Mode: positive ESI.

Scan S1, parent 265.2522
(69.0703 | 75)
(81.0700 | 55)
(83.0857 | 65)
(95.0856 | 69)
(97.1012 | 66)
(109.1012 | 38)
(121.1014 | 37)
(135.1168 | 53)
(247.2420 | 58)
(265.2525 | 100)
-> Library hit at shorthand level: FA 18:1 | C18H34O2 | [M+H-H2O]+. Double-bond position and branching are not determined. Observed at 6.9 min.
Assigned peaks: 69.0703 C5H9+; 81.0700 C6H9+; 83.0857 C6H11+; 95.0856 C7H11+; 97.1012 C7H13+; 109.1012 C8H13+; 121.1014 C9H13+; 135.1168 C10H15+; 247.2420 C18H31+; 265.2525 C18H33O+ (precursor)

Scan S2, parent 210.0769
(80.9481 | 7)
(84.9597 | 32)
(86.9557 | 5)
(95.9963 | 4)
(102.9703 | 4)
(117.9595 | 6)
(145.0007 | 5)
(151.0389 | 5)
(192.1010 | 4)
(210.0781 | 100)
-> Not annotated. Observed at 7.4 min.

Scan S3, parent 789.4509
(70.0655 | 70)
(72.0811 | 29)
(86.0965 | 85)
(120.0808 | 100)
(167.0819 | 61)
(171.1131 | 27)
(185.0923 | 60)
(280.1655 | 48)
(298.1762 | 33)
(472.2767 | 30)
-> C38H61N8O10+; most likely C38H60N8O10 as [M+H]+. No structure assigned. Observed at 3.5 min.
Assigned peaks: 70.0655 C4H8N+; 72.0811 C4H10N+; 86.0965 C5H12N+; 120.0808 C8H10N+; 167.0819 C8H11N2O2+; 171.1131 C8H15N2O2+; 185.0923 C8H13N2O3+; 280.1655 C14H22N3O3+; 298.1762 C14H24N3O4+; 472.2767 C21H38N5O7+

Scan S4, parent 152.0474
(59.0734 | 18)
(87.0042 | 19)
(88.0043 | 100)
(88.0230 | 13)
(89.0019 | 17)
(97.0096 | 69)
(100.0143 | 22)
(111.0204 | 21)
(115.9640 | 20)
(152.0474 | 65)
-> No confident match or formula. Observed at 7.0 min.

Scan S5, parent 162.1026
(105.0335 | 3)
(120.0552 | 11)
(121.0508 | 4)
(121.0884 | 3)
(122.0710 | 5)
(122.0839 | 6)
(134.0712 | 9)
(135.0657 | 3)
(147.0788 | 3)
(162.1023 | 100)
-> C9H12N3+; most likely C9H11N3 as [M+H]+. No structure assigned. Observed at 7.0 min.
Assigned peaks: 120.0552 C6H6N3+; 121.0884 C8H11N+•; 122.0710 C6H8N3+; 122.0839 C7H10N2+•; 134.0712 C7H8N3+; 147.0788 C8H9N3+•; 162.1023 C9H12N3+ (precursor)

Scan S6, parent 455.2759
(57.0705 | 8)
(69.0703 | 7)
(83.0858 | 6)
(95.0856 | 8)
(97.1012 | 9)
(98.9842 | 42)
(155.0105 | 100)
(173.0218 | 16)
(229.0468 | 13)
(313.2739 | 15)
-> C21H44O8P+; most likely C21H43O8P as [M+H]+. No structure assigned. Observed at 6.3 min.
Assigned peaks: 57.0705 C4H9+; 69.0703 C5H9+; 83.0858 C6H11+; 95.0856 C7H11+; 97.1012 C7H13+; 98.9842 H4O4P+; 155.0105 C3H8O5P+; 173.0218 C3H10O6P+; 229.0468 C6H14O7P+; 313.2739 C19H37O3+

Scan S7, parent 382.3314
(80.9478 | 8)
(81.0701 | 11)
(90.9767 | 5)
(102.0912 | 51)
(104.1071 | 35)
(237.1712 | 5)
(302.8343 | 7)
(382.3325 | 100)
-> Ion formula C23H44NO3+; adduct and structure open. Observed at 5.5 min.
Assigned peaks: 81.0701 C6H9+; 102.0912 C5H12NO+; 104.1071 C5H14NO+; 382.3325 C23H44NO3+ (precursor)

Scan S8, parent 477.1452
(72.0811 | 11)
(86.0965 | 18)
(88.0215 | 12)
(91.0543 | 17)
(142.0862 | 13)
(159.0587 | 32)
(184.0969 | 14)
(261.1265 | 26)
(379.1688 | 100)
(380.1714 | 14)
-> C19H30N2O8PS+; most likely C19H29N2O8PS as [M+H]+. No structure assigned. Observed at 3.4 min.
Assigned peaks: 72.0811 C4H10N+; 86.0965 C5H12N+; 88.0215 C3H6NS+; 91.0543 C7H7+; 142.0862 C7H12NO2+; 159.0587 C6H11N2OS+; 184.0969 C9H14NO3+; 379.1688 C19H27N2O4S+
Candidates for C19H29N2O8PS [M+H]+, with the chance of each: 22% CC(C)(COP(=O)(O)O)C(O)C(=O)NCCC(=O)NCCSC(=O)Cc1ccccc1 (in silico); 78% none of these

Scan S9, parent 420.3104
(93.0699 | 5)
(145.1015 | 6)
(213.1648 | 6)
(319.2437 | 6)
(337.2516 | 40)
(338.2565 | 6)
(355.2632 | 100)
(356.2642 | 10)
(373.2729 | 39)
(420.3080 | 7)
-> Ion formula C25H42NO4+; adduct and structure open. Class: Steroids and steroid derivatives. Observed at 5.8 min.
Assigned peaks: 93.0699 C7H9+; 145.1015 C11H13+; 213.1648 C16H21+; 319.2437 C24H31+; 337.2516 C24H33O+; 355.2632 C24H35O2+; 373.2729 C24H37O3+; 420.3080 C25H42NO4+ (precursor)

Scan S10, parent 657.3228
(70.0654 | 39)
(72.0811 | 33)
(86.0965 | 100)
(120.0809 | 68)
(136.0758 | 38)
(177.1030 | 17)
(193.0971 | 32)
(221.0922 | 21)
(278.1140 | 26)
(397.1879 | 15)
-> C32H45N6O9+; most likely C32H44N6O9 as [M+H]+. No structure assigned. Class: Polypeptides. Observed at 3.2 min.
Assigned peaks: 70.0654 C4H8N+; 72.0811 C4H10N+; 86.0965 C5H12N+; 120.0809 C8H10N+; 136.0758 C8H10NO+; 177.1030 C10H13N2O+; 193.0971 C10H13N2O2+; 221.0922 C11H13N2O3+; 278.1140 C13H16N3O4+; 397.1879 C21H25N4O4+

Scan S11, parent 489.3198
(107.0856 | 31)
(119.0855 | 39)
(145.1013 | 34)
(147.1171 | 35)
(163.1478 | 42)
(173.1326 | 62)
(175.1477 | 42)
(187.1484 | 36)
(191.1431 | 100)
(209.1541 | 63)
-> C29H45O6+; most likely C29H44O6 as [M+H]+. No structure assigned. Observed at 4.9 min.
Assigned peaks: 107.0856 C8H11+; 119.0855 C9H11+; 145.1013 C11H13+; 147.1171 C11H15+; 163.1478 C12H19+; 173.1326 C13H17+; 175.1477 C13H19+; 187.1484 C14H19+; 191.1431 C13H19O+; 209.1541 C13H21O2+
Candidates for C29H44O6 [M+H]+, with the chance of each: 16% CC1(C)CCC2(C(=O)O)CCC3=C(CCC4C3(C)CCC3C4(C)CC(O)C(O)C3(C)C(=O)O)C2C1; 84% none of these

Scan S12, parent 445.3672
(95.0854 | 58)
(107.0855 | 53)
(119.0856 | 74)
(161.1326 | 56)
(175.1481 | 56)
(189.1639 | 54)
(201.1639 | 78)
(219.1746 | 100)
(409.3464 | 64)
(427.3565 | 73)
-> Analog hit: Panaxadiol | CC1(C)CCCC(C)(C2CCC3(C)C2C(O)CC2C4(C)CCC(O)C(C)(C)C4CCC23C)O1 | [M+H-H2O]+ | delta +1.9793 | +O -CH2. That gives C29H49O3+. The link is tentative. Observed at 5.8 min.
Assigned peaks: 95.0854 C7H11+; 107.0855 C8H11+; 119.0856 C9H11+; 161.1326 C12H17+; 175.1481 C13H19+; 189.1639 C14H21+; 201.1639 C15H21+; 219.1746 C15H23O+; 409.3464 C29H45O+; 427.3565 C29H47O2+

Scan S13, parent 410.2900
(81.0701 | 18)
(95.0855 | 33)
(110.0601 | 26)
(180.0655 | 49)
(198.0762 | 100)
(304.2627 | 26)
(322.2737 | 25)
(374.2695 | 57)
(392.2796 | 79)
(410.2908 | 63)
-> Ion formula C23H40NO5+; adduct and structure open. Observed at 6.3 min.
Assigned peaks: 81.0701 C6H9+; 95.0855 C7H11+; 110.0601 C6H8NO+; 180.0655 C9H10NO3+; 198.0762 C9H12NO4+; 304.2627 C20H34NO+; 322.2737 C20H36NO2+; 374.2695 C23H36NO3+; 392.2796 C23H38NO4+; 410.2908 C23H40NO5+ (precursor)

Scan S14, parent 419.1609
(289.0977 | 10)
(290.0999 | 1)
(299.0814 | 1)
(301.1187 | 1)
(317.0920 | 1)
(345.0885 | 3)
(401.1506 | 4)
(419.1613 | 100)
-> C19H28N2NaO5S+; most likely C19H28N2O5S as [M+Na]+. No structure assigned. Observed at 3.9 min.
Assigned peaks: 289.0977 C13H18N2NaO2S+; 299.0814 C14H16N2NaO2S+; 317.0920 C14H18N2NaO3S+; 345.0885 C15H18N2NaO4S+; 401.1506 C19H26N2NaO4S+; 419.1613 C19H28N2NaO5S+ (precursor)
Candidates for C19H28N2O5S [M+Na]+, with the chance of each: 21% CC(C)(CO)C(O)C(=O)NCCC(=O)NCCSC(=O)Cc1ccccc1 (in silico); 79% none of these

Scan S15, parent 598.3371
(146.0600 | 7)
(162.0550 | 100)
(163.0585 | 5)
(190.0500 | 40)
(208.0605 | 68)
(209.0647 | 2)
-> Unassigned. Observed at 5.2 min.

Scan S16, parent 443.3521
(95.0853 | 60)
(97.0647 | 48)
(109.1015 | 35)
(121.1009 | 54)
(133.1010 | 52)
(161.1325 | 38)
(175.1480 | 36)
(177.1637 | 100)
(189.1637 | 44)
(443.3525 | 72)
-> Level 3: related to the [M+H]+ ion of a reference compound, C=C(C)C1CCC2(C(=O)O)CCC3(C)C(CCC4C5(C)CCC(=O)C(C)(C)C5C(O)CC43C)C12, with -CO (-27.9949 Da). So [M+H]+ of C29H46O3. The formula is firmer than the structure. Observed at 6.1 min.
Assigned peaks: 95.0853 C7H11+; 109.1015 C8H13+; 121.1009 C9H13+; 133.1010 C10H13+; 161.1325 C12H17+; 175.1480 C13H19+; 177.1637 C13H21+; 189.1637 C14H21+; 443.3525 C29H47O3+ (precursor)

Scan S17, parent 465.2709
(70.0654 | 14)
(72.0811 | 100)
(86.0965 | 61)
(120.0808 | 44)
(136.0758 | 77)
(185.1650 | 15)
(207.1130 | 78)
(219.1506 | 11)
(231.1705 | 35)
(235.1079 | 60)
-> C23H37N4O6+; most likely C23H36N4O6 as [M+H]+. No structure assigned. Observed at 2.9 min.
Assigned peaks: 70.0654 C4H8N+; 72.0811 C4H10N+; 86.0965 C5H12N+; 120.0808 C8H10N+; 136.0758 C8H10NO+; 185.1650 C10H21N2O+; 207.1130 C11H15N2O2+; 231.1705 C11H23N2O3+; 235.1079 C12H15N2O3+

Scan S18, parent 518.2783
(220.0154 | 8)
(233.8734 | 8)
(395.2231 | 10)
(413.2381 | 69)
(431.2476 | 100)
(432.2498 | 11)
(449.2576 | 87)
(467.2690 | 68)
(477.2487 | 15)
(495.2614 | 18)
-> Unassigned. Observed at 5.3 min.

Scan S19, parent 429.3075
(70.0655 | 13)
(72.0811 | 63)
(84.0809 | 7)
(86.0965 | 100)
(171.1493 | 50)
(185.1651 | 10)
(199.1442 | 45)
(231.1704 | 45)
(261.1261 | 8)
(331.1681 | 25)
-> C21H41N4O5+; most likely C21H40N4O5 as [M+H]+. No structure assigned. Observed at 2.9 min.
Assigned peaks: 70.0655 C4H8N+; 72.0811 C4H10N+; 84.0809 C5H10N+; 86.0965 C5H12N+; 171.1493 C9H19N2O+; 185.1651 C10H21N2O+; 199.1442 C10H19N2O2+; 231.1704 C11H23N2O3+
Candidates for C21H40N4O5 [M+H]+, with the chance of each: 9% CC(C)CC(NC(=O)C(NC(=O)C(N)C(C)C)C(C)C)C(=O)NC(C(=O)O)C(C)C (in silico); 3% CCC(C)C(NC(=O)C(NC(=O)C(N)C(C)C)C(C)C)C(=O)NC(C(=O)O)C(C)C (in silico); 88% none of these

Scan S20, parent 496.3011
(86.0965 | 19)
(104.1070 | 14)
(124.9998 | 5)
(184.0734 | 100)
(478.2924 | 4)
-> Lipid PC 15:0 (C23H46NO8P, [M+H]+); chains and positions are not fixed. Observed at 3.8 min.
Assigned peaks: 86.0965 C5H12N+; 104.1070 C5H14NO+; 124.9998 C2H6O4P+; 184.0734 C5H15NO4P+

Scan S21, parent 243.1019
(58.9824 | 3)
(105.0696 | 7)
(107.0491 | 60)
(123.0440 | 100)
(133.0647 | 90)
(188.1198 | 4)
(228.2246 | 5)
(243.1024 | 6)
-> Ion formula C15H15O3+; adduct and structure open. Observed at 4.1 min.
Assigned peaks: 105.0696 C8H9+; 107.0491 C7H7O+; 123.0440 C7H7O2+; 133.0647 C9H9O+; 243.1024 C15H15O3+ (precursor)

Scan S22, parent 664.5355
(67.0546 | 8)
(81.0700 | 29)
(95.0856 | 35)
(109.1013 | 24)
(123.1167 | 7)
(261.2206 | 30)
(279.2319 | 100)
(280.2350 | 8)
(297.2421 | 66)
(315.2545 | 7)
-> C36H74NO9+; most likely C36H70O9 as [M+NH4]+. No structure assigned. Observed at 5.7 min.
Assigned peaks: 67.0546 C5H7+; 81.0700 C6H9+; 95.0856 C7H11+; 109.1013 C8H13+; 123.1167 C9H15+; 261.2206 C18H29O+; 279.2319 C18H31O2+; 297.2421 C18H33O3+; 315.2545 C18H35O4+

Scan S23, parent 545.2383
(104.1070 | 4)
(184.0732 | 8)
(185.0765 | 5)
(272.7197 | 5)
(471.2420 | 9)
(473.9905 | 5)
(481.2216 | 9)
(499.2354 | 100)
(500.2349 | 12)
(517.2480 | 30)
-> Not annotated. Observed at 5.7 min.

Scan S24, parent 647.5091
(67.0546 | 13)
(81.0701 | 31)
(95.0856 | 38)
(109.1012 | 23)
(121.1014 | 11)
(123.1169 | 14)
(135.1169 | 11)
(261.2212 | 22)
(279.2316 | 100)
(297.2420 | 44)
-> Ion formula C36H71O9+; adduct and structure open. Another ion of the same compound would help confirm this. Observed at 5.7 min.
Assigned peaks: 67.0546 C5H7+; 81.0701 C6H9+; 95.0856 C7H11+; 109.1012 C8H13+; 121.1014 C9H13+; 123.1169 C9H15+; 135.1169 C10H15+; 261.2212 C18H29O+; 279.2316 C18H31O2+; 297.2420 C18H33O3+

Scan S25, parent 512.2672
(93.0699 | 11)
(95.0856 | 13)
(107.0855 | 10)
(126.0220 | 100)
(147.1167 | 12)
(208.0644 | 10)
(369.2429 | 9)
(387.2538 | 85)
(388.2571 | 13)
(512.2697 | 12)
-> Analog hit: taurohyocholic acid | CC(CCC(=O)NCCS(=O)(=O)O)C1CCC2C3C(O)C(O)C4CC(O)CCC4(C)C3CCC12C | [M+H-2H2O]+ | delta +31.9898 | +O2. Ion formula C26H42NO7S+. Most simply two more oxygens, position undetermined. The link is tentative. Observed at 3.9 min.
Assigned peaks: 93.0699 C7H9+; 95.0856 C7H11+; 107.0855 C8H11+; 126.0220 C2H8NO3S+; 147.1167 C11H15+; 208.0644 C7H14NO4S+; 369.2429 C24H33O3+; 387.2538 C24H35O4+; 512.2697 C26H42NO7S+ (precursor)

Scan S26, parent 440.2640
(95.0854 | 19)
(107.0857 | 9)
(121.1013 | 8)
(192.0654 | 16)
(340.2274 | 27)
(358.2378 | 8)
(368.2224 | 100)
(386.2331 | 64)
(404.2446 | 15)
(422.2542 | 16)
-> Ion formula C23H38NO7+; adduct and structure open. Observed at 4.6 min.
Assigned peaks: 95.0854 C7H11+; 107.0857 C8H11+; 121.1013 C9H13+; 192.0654 C10H10NO3+; 340.2274 C22H30NO2+; 358.2378 C22H32NO3+; 368.2224 C23H30NO3+; 386.2331 C23H32NO4+; 404.2446 C23H34NO5+; 422.2542 C23H36NO6+

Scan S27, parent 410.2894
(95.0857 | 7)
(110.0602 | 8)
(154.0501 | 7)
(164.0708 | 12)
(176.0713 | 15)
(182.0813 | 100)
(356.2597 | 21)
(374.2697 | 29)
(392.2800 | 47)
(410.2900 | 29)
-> Ion formula C23H40NO5+; adduct and structure open. Observed at 4.8 min.
Assigned peaks: 95.0857 C7H11+; 110.0602 C6H8NO+; 154.0501 C7H8NO3+; 164.0708 C9H10NO2+; 176.0713 C10H10NO2+; 182.0813 C9H12NO3+; 356.2597 C23H34NO2+; 374.2697 C23H36NO3+; 392.2800 C23H38NO4+; 410.2900 C23H40NO5+ (precursor)

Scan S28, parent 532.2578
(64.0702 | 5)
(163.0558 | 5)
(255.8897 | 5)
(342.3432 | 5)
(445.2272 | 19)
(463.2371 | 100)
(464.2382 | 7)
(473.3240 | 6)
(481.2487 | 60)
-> No annotation. Observed at 4.9 min.

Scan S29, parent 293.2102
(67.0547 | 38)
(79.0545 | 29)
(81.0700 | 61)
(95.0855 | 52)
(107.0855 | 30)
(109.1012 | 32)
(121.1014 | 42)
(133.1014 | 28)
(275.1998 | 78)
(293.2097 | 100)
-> Ion formula C18H29O3+; adduct and structure open. Observed at 4.3 min.
Assigned peaks: 67.0547 C5H7+; 79.0545 C6H7+; 81.0700 C6H9+; 95.0855 C7H11+; 107.0855 C8H11+; 109.1012 C8H13+; 121.1014 C9H13+; 133.1014 C10H13+; 275.1998 C18H27O2+; 293.2097 C18H29O3+ (precursor)

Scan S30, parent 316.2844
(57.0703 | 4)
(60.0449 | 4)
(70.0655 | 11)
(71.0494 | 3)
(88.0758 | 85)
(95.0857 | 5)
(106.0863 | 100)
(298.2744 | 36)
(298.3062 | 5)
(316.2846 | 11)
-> C18H38NO3+; most likely C18H37NO3 as [M+H]+. No structure assigned. Observed at 6.3 min.
Assigned peaks: 60.0449 C2H6NO+; 70.0655 C4H8N+; 88.0758 C4H10NO+; 95.0857 C7H11+; 106.0863 C4H12NO2+; 298.2744 C18H36NO2+; 316.2846 C18H38NO3+ (precursor)
Candidates for C18H37NO3 [M+H]+, with the chance of each: 19% CCCCCCCCCCCCCC(=O)NC(CO)C(C)O (in silico); 81% none of these

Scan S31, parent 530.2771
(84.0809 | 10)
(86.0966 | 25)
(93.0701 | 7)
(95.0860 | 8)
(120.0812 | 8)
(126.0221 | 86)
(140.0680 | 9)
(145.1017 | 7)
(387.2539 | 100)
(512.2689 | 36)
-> Best ion formula, uncertain: C26H44NO8S+. Observed at 3.9 min.
Assigned peaks: 84.0809 C5H10N+; 86.0966 C5H12N+; 93.0701 C7H9+; 95.0860 C7H11+; 120.0812 C8H10N+; 126.0221 C2H8NO3S+; 145.1017 C11H13+; 387.2539 C24H35O4+; 512.2689 C26H42NO7S+

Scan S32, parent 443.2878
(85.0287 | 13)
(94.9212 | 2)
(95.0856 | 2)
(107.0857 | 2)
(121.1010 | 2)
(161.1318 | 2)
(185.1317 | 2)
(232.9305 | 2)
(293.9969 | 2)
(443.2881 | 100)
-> Ion formula C24H40N2NaO4+; adduct and structure open. Another ion of the same compound would help confirm this. Observed at 5.3 min.
Assigned peaks: 85.0287 C4H5O2+; 95.0856 C7H11+; 107.0857 C8H11+; 121.1010 C9H13+; 161.1318 C12H17+; 185.1317 C14H17+; 443.2881 C24H40N2NaO4+ (precursor)

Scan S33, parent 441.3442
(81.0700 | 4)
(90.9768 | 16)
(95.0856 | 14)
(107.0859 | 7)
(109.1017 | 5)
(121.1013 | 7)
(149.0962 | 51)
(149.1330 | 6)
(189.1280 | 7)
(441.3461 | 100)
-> Ion formula C26H46N2NaO2+; adduct and structure open. Another ion of the same compound would help confirm this. Observed at 5.5 min.
Assigned peaks: 81.0700 C6H9+; 95.0856 C7H11+; 107.0859 C8H11+; 109.1017 C8H13+; 121.1013 C9H13+; 149.0962 C10H13O+; 149.1330 C11H17+; 189.1280 C13H17O+; 441.3461 C26H46N2NaO2+ (precursor)

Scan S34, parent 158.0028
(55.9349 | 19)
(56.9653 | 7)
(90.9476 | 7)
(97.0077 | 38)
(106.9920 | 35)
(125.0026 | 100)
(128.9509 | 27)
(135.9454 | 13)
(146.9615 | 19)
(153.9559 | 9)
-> No confident match or formula. Observed at 3.4 min.

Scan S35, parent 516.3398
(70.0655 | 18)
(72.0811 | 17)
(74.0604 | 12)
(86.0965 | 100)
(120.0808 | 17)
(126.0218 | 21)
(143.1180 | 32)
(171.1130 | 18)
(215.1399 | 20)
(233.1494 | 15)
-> C24H46N5O7+; most likely C24H45N5O7 as [M+H]+. No structure assigned. Observed at 3.5 min.
Assigned peaks: 70.0655 C4H8N+; 72.0811 C4H10N+; 74.0604 C3H8NO+; 86.0965 C5H12N+; 120.0808 C8H10N+; 143.1180 C7H15N2O+; 171.1130 C8H15N2O2+; 215.1399 C10H19N2O3+; 233.1494 C10H21N2O4+

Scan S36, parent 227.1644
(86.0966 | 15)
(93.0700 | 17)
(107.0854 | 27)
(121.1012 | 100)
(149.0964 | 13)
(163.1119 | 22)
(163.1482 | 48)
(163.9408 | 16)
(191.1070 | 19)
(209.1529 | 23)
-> The ion is best explained as C13H23O3+. Observed at 2.9 min.
Assigned peaks: 93.0700 C7H9+; 107.0854 C8H11+; 121.1012 C9H13+; 149.0964 C10H13O+; 163.1119 C11H15O+; 163.1482 C12H19+; 209.1529 C13H21O2+

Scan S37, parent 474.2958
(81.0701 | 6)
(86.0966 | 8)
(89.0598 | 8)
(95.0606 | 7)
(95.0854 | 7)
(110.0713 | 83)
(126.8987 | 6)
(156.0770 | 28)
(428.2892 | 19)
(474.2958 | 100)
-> Ion formula C26H40N3O5+; adduct and structure open. Observed at 4.0 min.
Assigned peaks: 81.0701 C6H9+; 86.0966 C5H12N+; 95.0606 C5H7N2+; 95.0854 C7H11+; 110.0713 C5H8N3+; 156.0770 C6H10N3O2+; 428.2892 C25H38N3O3+; 474.2958 C26H40N3O5+ (precursor)

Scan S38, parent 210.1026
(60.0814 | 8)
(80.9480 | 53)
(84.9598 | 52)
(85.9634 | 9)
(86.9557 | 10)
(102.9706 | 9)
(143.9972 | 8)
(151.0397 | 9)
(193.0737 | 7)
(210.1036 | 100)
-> No annotation. Observed at 7.3 min.
